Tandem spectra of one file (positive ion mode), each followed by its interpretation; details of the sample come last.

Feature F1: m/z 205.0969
>70% at m/z 188.0705 [C11H10NO2+ (loss of NH3)].
30-70% at m/z 205.0962 [C11H13N2O2+ (precursor)].
10-30% at m/z 189.0760.
<10% at m/z 118.0678	132.0801 [C9H10N+ (loss of C2H3NO2)]	146.0565	147.0673	159.0946	160.0950	162.1071	170.0627.
Interpretation: Neutral formula C11H12N2O2 ([M+H]+); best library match Tryptophan, SMILES NC(Cc1c[nH]c2ccccc12)C(=O)O. The spectrum does not separate it from O=C(O)CNCc1c[nH]c2ccccc12. (Indoles and derivatives). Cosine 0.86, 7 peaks. Eluted at 81 s.

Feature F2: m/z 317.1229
>70% at m/z 209.0818 [C11H13O4+].
30-70% at m/z 194.0611	197.0785	227.0912 [C11H15O5+ (loss of C3H6O3)]	263.0898 [C14H15O5+ (loss of 3 H2O)]	281.1021 [C14H17O6+ (loss of 2 H2O)].
10-30% at m/z 102.0906	150.0591	157.1340	168.0685	170.0531	171.0638 [C8H11O4+]	182.0568	185.0806 [C9H13O4+]	202.0620	219.1054	228.0884	235.1079	238.0881	251.0926 [C13H15O5+ (loss of CH6O3)]	252.0898	263.1258	289.1050	299.1126 [C14H19O7+ (loss of H2O)].
<10% at m/z 166.0668	167.0723	183.0550	191.0633	192.0654	194.0377	207.0611	210.0891	223.0999	264.0908	271.1465	282.1167.
Interpretation: Composition C14H21O8+; not identified further. Possibly formed in the source. Confidence 1.00. Eluted at 136 s.

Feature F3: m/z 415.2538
>70% at m/z 415.2538 [C18H39O10+ (precursor)].
10-30% at m/z 133.0855 [C6H13O3+]	177.1120 [C8H17O4+].
<10% at m/z 89.0590 [C4H9O2+]	131.0648	133.0508	134.0777	135.1078	165.9958	178.1144	179.1146	195.1232 [C8H19O5+]	211.1163	213.1132	215.0381	219.0234	221.1398 [C10H21O5+]	233.1139	239.1558	251.1465	265.1633 [C12H25O6+]	266.1653	283.1741 [C12H27O7+]	297.1513	309.1908 [C14H29O7+]	327.1952	328.2122	353.2298	371.2294 [C16H35O9+ (loss of C2H4O)]	372.2159	376.1858	386.1160	393.1868	395.1721	398.2374	399.2003.
Interpretation: [M+H]+ of C18H38O10. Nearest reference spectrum Nonaethylene glycol, OCCOCCOCCOCCOCCOCCOCCOCCOCCO; the fit is partial, so an isomer is as likely. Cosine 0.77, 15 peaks. Eluted at 152 s.

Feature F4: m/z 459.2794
>70% at m/z 459.2801 [C20H43O11+ (precursor)].
30-70% at m/z 133.0860 [C6H13O3+ from *CCOCCOCCO]	177.1127 [C8H17O4+ from *CCOCCOCCOCCO].
10-30% at m/z 89.0587 [C4H9O2+ from *CCOCCO]	221.1383 [C10H21O5+ from *CCOCCOCCOCCOCCO].
<10% at m/z 131.0693 [C6H11O3+]	134.0894	175.0984	178.1152	239.1499 [C10H23O6+ from *OCCOCCOCCOCCOCCO]	265.1667	283.1730 [C12H27O7+ from *OCCOCCOCCOCCOCCOCCO]	284.1768	309.1885 [C14H29O7+ from *CCOCCOCCOCCOCCOCCOCCO]	327.1999 [C14H31O8+ from *OCCOCCOCCOCCOCCOCCOCCO]	353.2184 [C16H33O8+ from *CCOCCOCCOCCOCCOCCOCCOCCO]	371.2271 [C16H35O9+ from *OCCOCCOCCOCCOCCOCCOCCOCCO]	372.2288	415.2546 [C18H39O10+ (loss of C2H4O)].
Interpretation: [M+H]+, C20H42O11, OCCOCCOCCOCCOCCOCCOCCOCCOCCOCCO, decaethylene glycol [level 2]. (Organic oxygen compounds > Organooxygen compounds). Eluted at 160 s.

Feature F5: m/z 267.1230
>70% at m/z 249.1130 [C14H17O4+ (loss of H2O)].
10-30% at m/z 250.1143.
<10% at m/z 99.0427	133.0641	137.0677	157.0690	159.0789 [C11H11O+]	187.0762 [C12H11O2+ (loss of C2H8O3)]	204.0767	219.0981	220.1107	221.1441	231.1020	237.1169	267.1228 [C14H19O5+ (precursor)].
Interpretation: Likely formula C14H18O5 ([M+H]+, ion C14H19O5+). Confidence 0.96. Eluted at 164 s.

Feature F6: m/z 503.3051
>70% at m/z 503.3051 [C22H47O12+ (precursor)].
30-70% at m/z 133.0854 [C6H13O3+]	177.1116 [C8H17O4+].
10-30% at m/z 89.0599 [C4H9O2+]	221.1371 [C10H21O5+].
<10% at m/z 87.0453 [C4H7O2+]	131.0697 [C6H11O3+]	134.0872	175.0954 [C8H15O4+]	178.1172	223.1538	239.1463	265.1666	283.1775	309.1876	327.2021 [C14H31O8+]	353.2154	371.2261	397.2424	398.2455	415.2547	459.2802	460.2849.
Interpretation: Formula C22H46O12, ion [M+H]+. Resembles undecaethylene glycol (OCCOCCOCCOCCOCCOCCOCCOCCOCCOCCOCCO) but not peak for peak; possibly an isomer. Belongs to Organic oxygen compounds / Organooxygen compounds. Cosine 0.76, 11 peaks. Eluted at 166 s.

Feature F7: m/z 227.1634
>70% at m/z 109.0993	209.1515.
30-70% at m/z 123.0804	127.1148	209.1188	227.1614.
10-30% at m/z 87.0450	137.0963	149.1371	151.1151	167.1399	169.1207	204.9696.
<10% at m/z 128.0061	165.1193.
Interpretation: No annotation. Eluted at 175 s.

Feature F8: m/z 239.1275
>70% at m/z 163.0742 [C10H11O2+ (loss of C3H8O2)].
10-30% at m/z 105.0321 [C7H5O+].
<10% at m/z 85.1012 [C6H13+]	93.0699 [C7H9+]	104.0701	109.1020 [C8H13+]	163.1462	164.0812	202.9603	223.2079.
Interpretation: Likely formula C13H18O4 ([M+H]+, ion C13H19O4+). Class: Benzene and substituted derivatives. Confidence 0.97. Eluted at 243 s.
Structure candidates for C13H18O4 [M+H]+, most likely first: 1-(2-hydroxypropoxy)propan-2-yl benzoate, CC(O)COCC(C)OC(=O)c1ccccc1 0.30 | 3-(3-hydroxypropoxy)propyl benzoate, O=C(OCCCOCCCO)c1ccccc1 0.12 | 2-(2-hydroxypropoxy)propyl benzoate, CC(O)COC(C)COC(=O)c1ccccc1 0.06 | 1-(1-hydroxypropan-2-yloxy)propan-2-yl benzoate, CC(CO)OCC(C)OC(=O)c1ccccc1 0.06 | 2-(1-hydroxypropan-2-yloxy)propyl benzoate, CC(CO)OC(C)COC(=O)c1ccccc1 0.03 | other 0.43

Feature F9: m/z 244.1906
>70% at m/z 226.1792 [C13H24NO2+ (loss of H2O)].
10-30% at m/z 180.1730 [C12H22N+ (loss of CH2O2 + H2O)]	227.1660.
<10% at m/z 117.0559	181.1277	181.1617	212.2009	224.0636	227.1873	227.8576	239.1419	244.1889 [C13H26NO3+ (precursor)].
Interpretation: Composition C13H26NO3+; not identified further. Confidence 1.00. Eluted at 244 s.

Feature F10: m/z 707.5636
>70% at m/z 365.2786.
30-70% at m/z 707.5663 [C38H76N4NaO6+ (precursor)].
10-30% at m/z 240.2330 [C15H30NO+]	262.2158	307.2722	366.2808.
<10% at m/z 241.2349	263.2185	308.2726	367.2842.
Interpretation: Composition C38H76N4NaO6+; not identified further. Class: Carboxylic acids and derivatives. Confidence 0.98. Eluted at 277 s.

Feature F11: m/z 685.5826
>70% at m/z 240.2332 [C15H30NO+].
30-70% at m/z 343.2977.
10-30% at m/z 241.2370	685.5849 [C38H77N4O6+ (precursor)].
<10% at m/z 344.3025.
Interpretation: Composition C38H77N4O6+; not identified further. Confidence 0.97. Eluted at 280 s.

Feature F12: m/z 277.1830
>70% at m/z 97.1016 [C7H13+]	111.1176 [C8H15+].
30-70% at m/z 85.1013 [C6H13+]	125.1301	171.1349	179.0746 [C7H15O3S+ (loss of C7H14)]	193.0882 [C8H17O3S+ (loss of C6H12)]	221.1195 [C10H21O3S+ (loss of C4H8)].
10-30% at m/z 83.0868	98.1034	99.1192	113.1295	122.0829	127.1484 [C9H19+]	139.1445	140.1518	141.1535	145.1001 [C11H13+]	151.0480	165.0576 [C6H13O3S+]	184.1775	187.1555	195.2092 [C14H27+ (loss of H2O3S)]	205.0909	207.1032 [C9H19O3S+ (loss of C5H10)]	211.0968	233.1294	261.1167	275.2794.
<10% at m/z 126.1335	163.0765	165.0088	225.1105	253.1384	274.2623.
Interpretation: Composition C14H29O3S+; not identified further. Confidence 0.97. Eluted at 287 s.

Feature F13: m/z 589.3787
>70% at m/z 277.1831 [C14H29O3S+].
30-70% at m/z 193.0868 [C11H13O3+]	207.1054 [C9H19O3S+]	221.1203 [C10H21O3S+].
10-30% at m/z 85.0993	97.1010 [C7H13+]	165.0605	179.0749	235.1356 [C11H23O3S+]	278.1864	295.1944 [C14H31O4S+].
<10% at m/z 81.0700	83.0864 [C6H11+]	99.1168 [C7H15+]	111.1173 [C8H15+]	113.1317	125.1336 [C9H17+]	135.1172	139.1477 [C10H19+]	153.1627	194.0909	197.0787	208.0989	222.1257	223.1160	225.1135	262.1478	263.1591	263.2356	279.1823 [C14H31OS2+]	280.1896	296.1981	297.1982	318.2120	339.1681	537.3389.
Interpretation: Composition C28H61O8S2+; not identified further. Confidence 0.96. Eluted at 287 s.

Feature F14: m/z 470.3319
>70% at m/z 171.1383 [C10H19O2+].
30-70% at m/z 470.3299 [C22H48NO9+ (precursor)].
10-30% at m/z 453.3073 [C22H45O9+ (loss of NH3)]	454.3146.
<10% at m/z 127.1143	133.0791	172.1385	173.1467	177.1121	189.0604	233.1952	241.1742	252.9920	275.1915	294.0895	299.1956	303.1557	303.2082	309.1906	312.1983	345.1758	370.3394	407.2041	409.2546	422.2102	451.2416	454.2696	467.2778	468.2709.
Interpretation: Composition C22H48NO9+; not identified further. Another ion of the same compound would help confirm this. Confidence 0.92. Eluted at 297 s.

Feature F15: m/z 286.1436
>70% at m/z 286.1448 [C17H20NO3+ (precursor)].
30-70% at m/z 201.0550 [C12H9O3+ (loss of C5H11N)].
10-30% at m/z 240.2322.
<10% at m/z 111.0795	112.0749 [C6H10NO+]	121.0961	135.0494	137.1322	139.1086	159.0320	171.0437 [C11H7O2+]	202.0556	225.1349	230.8683	241.2294	242.2426	244.2341.
Interpretation: Composition C17H20NO3+; not identified further. Class: Benzodioxoles. Confidence 1.00. Eluted at 298 s.

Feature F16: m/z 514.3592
>70% at m/z 171.1381 [C10H19O2+].
30-70% at m/z 514.3576 [C24H52NO10+ (precursor)].
10-30% at m/z 497.3298 [C24H49O10+ (loss of NH3)].
<10% at m/z 93.0718	133.0866	172.1399	303.2169	498.3389	499.3243.
Interpretation: Likely formula C24H48O10 ([M+NH4]+, ion C24H52NO10+). Class: Fatty Acyls. Confidence 0.97. Eluted at 299 s.
Structure candidates for C24H48O10 [M+NH4]+, most likely first: CCCCCCCC(=O)OCCOCCOCCOCCOCCOCCOCCOCCO 0.42 | CCCCC(CC)C(=O)OCCOCCOCCOCCOCCOCCOCCOCCO 0.23 | other 0.35

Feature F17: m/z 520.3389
>70% at m/z 184.0741	520.3411 [C26H51NO7P+ (precursor)].
10-30% at m/z 104.1063 [C5H14NO+]	185.0800.
<10% at m/z 85.1053	123.0892	149.1285	151.1112	179.1060	228.8990	244.1305 [C8H23NO5P+]	244.1586	246.2259	247.1559	263.2362 [C18H31O+]	291.1185	295.1740	296.1659	321.1689	349.1848	351.2068	354.2716	361.2306	415.3381	454.3343	467.3098	467.4221	483.2408	485.3525	498.4739	502.3206	518.2472	518.3312	518.3874.
Interpretation: lysophosphatidylcholine; LPC 18:2; C26H50NO7P; [M+H]+. Eluted at 335 s.

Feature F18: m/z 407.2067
>70% at m/z 327.2526 [C17H36NaO4+ (loss of SO3)].
10-30% at m/z 328.2554.
<10% at m/z 329.2545.
Interpretation: Likely formula C17H36O7S ([M+Na]+, ion C17H36NaO7S+). Class: Organic sulfuric acids and derivatives. Confidence 0.94. Eluted at 336 s.
Structure candidates for C17H36O7S [M+Na]+, most likely first: 2-[2-(2-undecoxyethoxy)ethoxy]ethyl hydrogen sulfate, CCCCCCCCCCCOCCOCCOCCOS(=O)(=O)O 0.46 | other 0.54

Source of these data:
Sample origin: Homo sapiens
Instrument: maXis
Preparation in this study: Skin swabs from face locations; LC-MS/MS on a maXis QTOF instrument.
Sample metadata: material: facial skin swab; treatment: Colgate facial cleanser; time: day 14, 0 hours after use
Dataset: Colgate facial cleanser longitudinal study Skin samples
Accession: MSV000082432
